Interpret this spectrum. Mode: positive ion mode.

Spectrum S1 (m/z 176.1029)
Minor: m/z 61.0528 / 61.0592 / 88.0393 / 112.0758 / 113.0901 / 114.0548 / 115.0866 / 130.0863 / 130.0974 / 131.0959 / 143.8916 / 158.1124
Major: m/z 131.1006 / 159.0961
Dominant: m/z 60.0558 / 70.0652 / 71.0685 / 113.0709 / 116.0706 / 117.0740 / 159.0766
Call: Ion C6H14N3O3+, likely [M+H]+ of C6H13N3O3; structure open. (p = 0.96). Retention 590 s.
Structure candidates for C6H13N3O3 [M+H]+, most likely first: Citrulline, NC(=O)NCCCC(N)C(=O)O: 37% | 5-Guanidino-2-hydroxypentanoic acid, N=C(N)NCCCC(O)C(=O)O: 11% | something else: 52%
Peaks: m/z 70.0652 C4H8N+ loss of C2H6N2O3 | m/z 88.0393 C3H6NO2+ loss of C3H8N2O | m/z 113.0709 C5H9N2O+ loss of CH5NO2 | m/z 114.0548 C5H8NO2+ loss of CH6N2O | m/z 115.0866 C5H11N2O+ loss of CH3NO2 | m/z 116.0706 C5H10NO2+ loss of CH4N2O | m/z 130.0974 C5H12N3O+ loss of CH2O2 | m/z 159.0766 C6H11N2O3+ loss of NH3

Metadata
Organism: Komagataella phaffii
Mass spectrometer: Q Exactive HF
Sample: method: HILIC BEH Amide, positive mode, Q Exactive HF, ddMS2
Title: Komagataella phaffii metabolites BEH Amide 10mM HCOONH4 17min
Tags: yeast, HILIC, metabolites
